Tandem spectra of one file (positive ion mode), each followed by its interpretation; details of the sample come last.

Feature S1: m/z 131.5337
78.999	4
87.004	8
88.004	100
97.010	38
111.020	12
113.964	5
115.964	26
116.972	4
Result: Not annotated. Retention 11.5 min.

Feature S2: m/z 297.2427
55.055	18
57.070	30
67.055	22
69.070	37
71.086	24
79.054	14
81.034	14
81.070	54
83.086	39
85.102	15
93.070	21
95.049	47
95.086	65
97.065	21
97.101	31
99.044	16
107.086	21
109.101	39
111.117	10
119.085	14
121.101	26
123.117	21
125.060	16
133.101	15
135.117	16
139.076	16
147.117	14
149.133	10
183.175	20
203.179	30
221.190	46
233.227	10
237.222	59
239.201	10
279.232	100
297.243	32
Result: Ion formula C18H33O3+; adduct and structure open. Retention 11.5 min.
Fragment ions: 55.055 C4H7+; 57.070 C4H9+; 67.055 C5H7+; 69.070 C5H9+; 71.086 C5H11+; 79.054 C6H7+; 81.034 C5H5O+; 81.070 C6H9+; 83.086 C6H11+; 85.102 C6H13+; 93.070 C7H9+; 95.049 C6H7O+; 95.086 C7H11+; 97.065 C6H9O+; 97.101 C7H13+; 99.044 C5H7O2+; 107.086 C8H11+; 109.101 C8H13+; 111.117 C8H15+; 119.085 C9H11+; 123.117 C9H15+; 125.060 C7H9O2+; 133.101 C10H13+; 135.117 C10H15+; 139.076 C8H11O2+; 147.117 C11H15+; 149.133 C11H17+; 183.175 C12H23O+; 203.179 C15H23+; 221.190 C15H25O+; 233.227 C17H29+; 237.222 C16H29O+; 239.201 C15H27O2+; 279.232 C18H31O2+; 297.243 C18H33O3+ (precursor)

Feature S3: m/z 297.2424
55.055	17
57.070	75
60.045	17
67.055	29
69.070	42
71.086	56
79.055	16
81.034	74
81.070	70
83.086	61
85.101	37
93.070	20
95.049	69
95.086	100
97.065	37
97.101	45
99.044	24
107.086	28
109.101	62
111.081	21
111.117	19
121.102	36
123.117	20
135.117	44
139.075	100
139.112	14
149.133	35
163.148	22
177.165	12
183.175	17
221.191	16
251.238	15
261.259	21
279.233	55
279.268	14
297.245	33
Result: Ion formula C18H33O3+; adduct and structure open. Retention 11.6 min.
Fragment ions: 55.055 C4H7+; 57.070 C4H9+; 67.055 C5H7+; 69.070 C5H9+; 71.086 C5H11+; 79.055 C6H7+; 81.034 C5H5O+; 81.070 C6H9+; 83.086 C6H11+; 85.101 C6H13+; 93.070 C7H9+; 95.049 C6H7O+; 95.086 C7H11+; 97.065 C6H9O+; 97.101 C7H13+; 99.044 C5H7O2+; 107.086 C8H11+; 109.101 C8H13+; 111.081 C7H11O+; 111.117 C8H15+; 123.117 C9H15+; 135.117 C10H15+; 139.075 C8H11O2+; 139.112 C9H15O+; 149.133 C11H17+; 163.148 C12H19+; 177.165 C13H21+; 183.175 C12H23O+; 221.191 C15H25O+; 251.238 C17H31O+; 279.233 C18H31O2+; 297.245 C18H33O3+ (precursor)

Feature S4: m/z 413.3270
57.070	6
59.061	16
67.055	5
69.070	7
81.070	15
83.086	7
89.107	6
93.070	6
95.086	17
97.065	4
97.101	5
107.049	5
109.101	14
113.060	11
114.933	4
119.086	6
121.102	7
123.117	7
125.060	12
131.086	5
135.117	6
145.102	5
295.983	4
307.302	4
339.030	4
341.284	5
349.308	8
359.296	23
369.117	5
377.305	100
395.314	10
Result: Likely formula C24H44O5 ([M+H]+, ion C24H45O5+). Retention 11.6 min.
Fragment ions: 57.070 C4H9+; 67.055 C5H7+; 69.070 C5H9+; 81.070 C6H9+; 83.086 C6H11+; 93.070 C7H9+; 95.086 C7H11+; 97.101 C7H13+; 107.049 C7H7O+; 109.101 C8H13+; 113.060 C6H9O2+; 119.086 C9H11+; 123.117 C9H15+; 125.060 C7H9O2+; 131.086 C10H11+; 135.117 C10H15+; 145.102 C11H13+; 341.284 C24H37O+; 359.296 C24H39O2+; 377.305 C24H41O3+

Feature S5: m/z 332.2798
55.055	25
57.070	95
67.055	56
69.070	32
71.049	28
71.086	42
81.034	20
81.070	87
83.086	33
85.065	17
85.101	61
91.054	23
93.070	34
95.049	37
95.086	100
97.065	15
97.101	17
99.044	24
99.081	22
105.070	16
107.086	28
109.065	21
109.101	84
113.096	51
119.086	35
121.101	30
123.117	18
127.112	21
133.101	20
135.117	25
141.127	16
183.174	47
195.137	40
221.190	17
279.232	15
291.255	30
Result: Ion formula C18H38NO4+; adduct and structure open. Retention 11.2 min.
Fragment ions: 55.055 C4H7+; 57.070 C4H9+; 67.055 C5H7+; 69.070 C5H9+; 71.049 C4H7O+; 71.086 C5H11+; 81.034 C5H5O+; 81.070 C6H9+; 83.086 C6H11+; 85.065 C5H9O+; 85.101 C6H13+; 91.054 C7H7+; 93.070 C7H9+; 95.049 C6H7O+; 95.086 C7H11+; 97.065 C6H9O+; 97.101 C7H13+; 99.044 C5H7O2+; 99.081 C6H11O+; 105.070 C8H9+; 107.086 C8H11+; 109.065 C7H9O+; 109.101 C8H13+; 113.096 C7H13O+; 119.086 C9H11+; 123.117 C9H15+; 127.112 C8H15O+; 133.101 C10H13+; 135.117 C10H15+; 141.127 C9H17O+; 183.174 C12H23O+; 221.190 C15H25O+; 279.232 C18H31O2+

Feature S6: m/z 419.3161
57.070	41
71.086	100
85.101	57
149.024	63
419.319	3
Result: Level 4: C26H42O4 | [M+H]+. Retention 11.5 min.
Fragment ions: 57.070 C4H9+; 71.086 C5H11+; 85.101 C6H13+; 149.024 C8H5O3+; 419.319 C26H43O4+ (precursor)

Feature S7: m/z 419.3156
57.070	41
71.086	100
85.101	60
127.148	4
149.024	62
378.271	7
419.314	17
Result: Formula only (level 4): C26H42O4, [M+H]+. Retention 11.6 min.
Fragment ions: 57.070 C4H9+; 71.086 C5H11+; 85.101 C6H13+; 149.024 C8H5O3+; 419.314 C26H43O4+ (precursor)

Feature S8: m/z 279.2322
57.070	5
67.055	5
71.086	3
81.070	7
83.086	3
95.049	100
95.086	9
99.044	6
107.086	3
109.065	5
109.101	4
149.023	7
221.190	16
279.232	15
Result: Ion formula C18H31O2+; adduct and structure open. Retention 11.4 min.
Fragment ions: 57.070 C4H9+; 67.055 C5H7+; 81.070 C6H9+; 95.049 C6H7O+; 95.086 C7H11+; 99.044 C5H7O2+; 109.065 C7H9O+; 109.101 C8H13+; 221.190 C15H25O+; 279.232 C18H31O2+ (precursor)

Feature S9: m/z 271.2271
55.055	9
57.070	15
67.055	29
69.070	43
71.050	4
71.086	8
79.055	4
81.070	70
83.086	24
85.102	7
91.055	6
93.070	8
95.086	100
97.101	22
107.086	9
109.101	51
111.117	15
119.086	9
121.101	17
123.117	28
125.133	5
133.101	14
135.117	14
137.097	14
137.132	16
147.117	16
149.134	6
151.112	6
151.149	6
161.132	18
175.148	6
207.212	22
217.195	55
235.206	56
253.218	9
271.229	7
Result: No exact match. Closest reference: Neodihydroprotolichesterinic acid, CC1C(=O)OC(CCCCCCCCCC(C)(C)C)C1C(=O)O ([M+H]+ 327.2530), shifted by -56.0262 (-C3H4O). 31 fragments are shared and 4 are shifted. Formula C16H30O3, [M+H]+. Treat the relationship as a lead only. Retention 11.3 min.
Fragment ions: 55.055 C4H7+; 57.070 C4H9+; 67.055 C5H7+; 69.070 C5H9+; 71.086 C5H11+; 79.055 C6H7+; 81.070 C6H9+; 83.086 C6H11+; 91.055 C7H7+; 93.070 C7H9+; 95.086 C7H11+; 97.101 C7H13+; 107.086 C8H11+; 109.101 C8H13+; 111.117 C8H15+; 119.086 C9H11+; 123.117 C9H15+; 133.101 C10H13+; 135.117 C10H15+; 137.097 C9H13O+; 137.132 C10H17+; 147.117 C11H15+; 151.149 C11H19+; 175.148 C13H19+; 207.212 C15H27+; 217.195 C16H25+; 235.206 C16H27O+; 271.229 C16H31O3+ (precursor)

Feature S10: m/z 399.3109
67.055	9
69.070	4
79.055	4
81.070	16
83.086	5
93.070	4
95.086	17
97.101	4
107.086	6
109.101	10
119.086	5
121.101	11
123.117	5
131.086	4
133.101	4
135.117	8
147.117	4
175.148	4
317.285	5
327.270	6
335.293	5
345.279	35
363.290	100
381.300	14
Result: Likely formula C23H42O5 ([M+H]+, ion C23H43O5+). Retention 11.3 min.
Fragment ions: 67.055 C5H7+; 69.070 C5H9+; 81.070 C6H9+; 83.086 C6H11+; 93.070 C7H9+; 95.086 C7H11+; 97.101 C7H13+; 107.086 C8H11+; 109.101 C8H13+; 119.086 C9H11+; 123.117 C9H15+; 131.086 C10H11+; 133.101 C10H13+; 135.117 C10H15+; 147.117 C11H15+; 317.285 C22H37O+; 345.279 C23H37O2+; 363.290 C23H39O3+; 381.300 C23H41O4+

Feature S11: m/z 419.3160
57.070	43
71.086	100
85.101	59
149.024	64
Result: Level 4: C26H42O4 | [M+H]+. Retention 11.4 min.
Fragment ions: 57.070 C4H9+; 71.086 C5H11+; 85.101 C6H13+; 149.024 C8H5O3+

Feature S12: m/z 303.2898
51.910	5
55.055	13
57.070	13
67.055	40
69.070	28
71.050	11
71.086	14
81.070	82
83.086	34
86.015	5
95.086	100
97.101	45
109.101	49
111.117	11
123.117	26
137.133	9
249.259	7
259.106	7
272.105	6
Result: Likely formula C18H38O3 ([M+H]+, ion C18H39O3+). Class: Fatty Acyls. Retention 11.6 min.
Fragment ions: 55.055 C4H7+; 57.070 C4H9+; 67.055 C5H7+; 69.070 C5H9+; 71.050 C4H7O+; 71.086 C5H11+; 81.070 C6H9+; 83.086 C6H11+; 95.086 C7H11+; 97.101 C7H13+; 109.101 C8H13+; 111.117 C8H15+; 123.117 C9H15+; 137.133 C10H17+; 249.259 C18H33+
Structure candidates for C18H38O3 [M+H]+, most likely first: octadecane-1,4,18-triol, OCCCCCCCCCCCCCCC(O)CCCO (0.08); octadecane-1,9,18-triol, OCCCCCCCCCC(O)CCCCCCCCO (0.03); other (0.89)

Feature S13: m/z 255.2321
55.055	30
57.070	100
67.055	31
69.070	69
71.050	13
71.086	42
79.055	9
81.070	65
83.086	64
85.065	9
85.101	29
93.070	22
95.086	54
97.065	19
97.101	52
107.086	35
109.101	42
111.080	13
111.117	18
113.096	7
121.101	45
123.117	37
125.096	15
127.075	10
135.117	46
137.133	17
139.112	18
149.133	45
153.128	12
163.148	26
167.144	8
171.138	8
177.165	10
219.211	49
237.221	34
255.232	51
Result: Ion formula C16H31O2+; adduct and structure open. Class: Fatty Acyls. Retention 11.4 min.
Fragment ions: 55.055 C4H7+; 57.070 C4H9+; 67.055 C5H7+; 69.070 C5H9+; 71.050 C4H7O+; 71.086 C5H11+; 79.055 C6H7+; 81.070 C6H9+; 83.086 C6H11+; 85.065 C5H9O+; 85.101 C6H13+; 93.070 C7H9+; 95.086 C7H11+; 97.065 C6H9O+; 97.101 C7H13+; 107.086 C8H11+; 109.101 C8H13+; 111.080 C7H11O+; 111.117 C8H15+; 113.096 C7H13O+; 123.117 C9H15+; 125.096 C8H13O+; 127.075 C7H11O2+; 135.117 C10H15+; 137.133 C10H17+; 139.112 C9H15O+; 153.128 C10H17O+; 167.144 C11H19O+; 171.138 C10H19O2+; 177.165 C13H21+; 219.211 C16H27+; 237.221 C16H29O+; 255.232 C16H31O2+ (precursor)

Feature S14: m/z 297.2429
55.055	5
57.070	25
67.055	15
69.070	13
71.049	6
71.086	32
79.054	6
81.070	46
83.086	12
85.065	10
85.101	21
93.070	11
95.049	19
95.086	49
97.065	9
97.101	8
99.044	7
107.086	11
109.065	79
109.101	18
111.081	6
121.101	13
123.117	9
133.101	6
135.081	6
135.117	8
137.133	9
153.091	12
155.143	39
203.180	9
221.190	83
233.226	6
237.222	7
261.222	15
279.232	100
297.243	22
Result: Ion formula C18H33O3+; adduct and structure open. Retention 11.4 min.
Fragment ions: 55.055 C4H7+; 57.070 C4H9+; 67.055 C5H7+; 69.070 C5H9+; 71.049 C4H7O+; 71.086 C5H11+; 79.054 C6H7+; 81.070 C6H9+; 83.086 C6H11+; 85.065 C5H9O+; 85.101 C6H13+; 93.070 C7H9+; 95.049 C6H7O+; 95.086 C7H11+; 97.065 C6H9O+; 97.101 C7H13+; 99.044 C5H7O2+; 107.086 C8H11+; 109.065 C7H9O+; 109.101 C8H13+; 111.081 C7H11O+; 123.117 C9H15+; 133.101 C10H13+; 135.081 C9H11O+; 135.117 C10H15+; 137.133 C10H17+; 153.091 C9H13O2+; 155.143 C10H19O+; 203.180 C15H23+; 221.190 C15H25O+; 233.226 C17H29+; 237.222 C16H29O+; 261.222 C18H29O+; 279.232 C18H31O2+; 297.243 C18H33O3+ (precursor)

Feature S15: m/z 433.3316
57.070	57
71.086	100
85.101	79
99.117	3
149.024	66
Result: Ion formula C27H45O4+; adduct and structure open. Class: Benzene and substituted derivatives. Retention 11.6 min.
Fragment ions: 57.070 C4H9+; 71.086 C5H11+; 85.101 C6H13+; 149.024 C8H5O3+

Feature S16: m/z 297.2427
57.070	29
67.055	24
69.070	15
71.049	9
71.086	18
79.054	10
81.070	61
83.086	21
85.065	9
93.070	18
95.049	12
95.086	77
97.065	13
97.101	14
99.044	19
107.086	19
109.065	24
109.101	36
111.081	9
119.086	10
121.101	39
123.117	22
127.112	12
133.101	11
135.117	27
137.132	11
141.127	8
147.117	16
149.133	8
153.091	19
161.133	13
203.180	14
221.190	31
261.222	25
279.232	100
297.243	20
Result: Ion formula C18H33O3+; adduct and structure open. Retention 11.3 min.
Fragment ions: 57.070 C4H9+; 67.055 C5H7+; 69.070 C5H9+; 71.049 C4H7O+; 71.086 C5H11+; 79.054 C6H7+; 81.070 C6H9+; 83.086 C6H11+; 85.065 C5H9O+; 93.070 C7H9+; 95.049 C6H7O+; 95.086 C7H11+; 97.065 C6H9O+; 97.101 C7H13+; 99.044 C5H7O2+; 107.086 C8H11+; 109.065 C7H9O+; 109.101 C8H13+; 111.081 C7H11O+; 119.086 C9H11+; 123.117 C9H15+; 127.112 C8H15O+; 133.101 C10H13+; 135.117 C10H15+; 137.132 C10H17+; 141.127 C9H17O+; 147.117 C11H15+; 149.133 C11H17+; 153.091 C9H13O2+; 161.133 C12H17+; 203.180 C15H23+; 221.190 C15H25O+; 261.222 C18H29O+; 279.232 C18H31O2+; 297.243 C18H33O3+ (precursor)

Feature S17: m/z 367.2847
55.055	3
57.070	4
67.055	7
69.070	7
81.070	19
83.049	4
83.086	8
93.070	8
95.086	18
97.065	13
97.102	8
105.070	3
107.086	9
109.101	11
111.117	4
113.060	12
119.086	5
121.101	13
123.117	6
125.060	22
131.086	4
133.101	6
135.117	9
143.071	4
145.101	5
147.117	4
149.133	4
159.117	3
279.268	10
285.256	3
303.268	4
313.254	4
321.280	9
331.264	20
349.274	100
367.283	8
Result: Ion formula C22H39O4+; adduct and structure open. Retention 11.3 min.
Fragment ions: 67.055 C5H7+; 69.070 C5H9+; 81.070 C6H9+; 83.086 C6H11+; 93.070 C7H9+; 95.086 C7H11+; 97.065 C6H9O+; 97.102 C7H13+; 107.086 C8H11+; 109.101 C8H13+; 113.060 C6H9O2+; 119.086 C9H11+; 123.117 C9H15+; 125.060 C7H9O2+; 133.101 C10H13+; 135.117 C10H15+; 143.071 C7H11O3+; 145.101 C11H13+; 149.133 C11H17+; 279.268 C19H35O+; 303.268 C21H35O+; 313.254 C22H33O+; 321.280 C21H37O2+; 331.264 C22H35O2+; 349.274 C22H37O3+; 367.283 C22H39O4+ (precursor)

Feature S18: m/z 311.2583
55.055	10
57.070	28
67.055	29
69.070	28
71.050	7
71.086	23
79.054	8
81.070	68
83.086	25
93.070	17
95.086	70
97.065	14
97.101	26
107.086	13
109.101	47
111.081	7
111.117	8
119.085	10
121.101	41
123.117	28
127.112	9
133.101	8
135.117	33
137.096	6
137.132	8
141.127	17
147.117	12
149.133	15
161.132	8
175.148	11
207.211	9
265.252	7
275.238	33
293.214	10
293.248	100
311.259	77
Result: Ion formula C19H35O3+; adduct and structure open. Retention 11.3 min.
Fragment ions: 55.055 C4H7+; 57.070 C4H9+; 67.055 C5H7+; 69.070 C5H9+; 71.050 C4H7O+; 71.086 C5H11+; 79.054 C6H7+; 81.070 C6H9+; 83.086 C6H11+; 93.070 C7H9+; 95.086 C7H11+; 97.065 C6H9O+; 97.101 C7H13+; 107.086 C8H11+; 109.101 C8H13+; 111.081 C7H11O+; 111.117 C8H15+; 119.085 C9H11+; 123.117 C9H15+; 127.112 C8H15O+; 133.101 C10H13+; 135.117 C10H15+; 137.096 C9H13O+; 137.132 C10H17+; 141.127 C9H17O+; 147.117 C11H15+; 149.133 C11H17+; 161.132 C12H17+; 207.211 C15H27+; 265.252 C18H33O+; 275.238 C19H31O+; 293.248 C19H33O2+; 311.259 C19H35O3+ (precursor)

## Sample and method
Mass spectrometer: Q Exactive
Method: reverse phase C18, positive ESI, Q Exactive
Run type: blank
Title: Burger ingredients common human diet
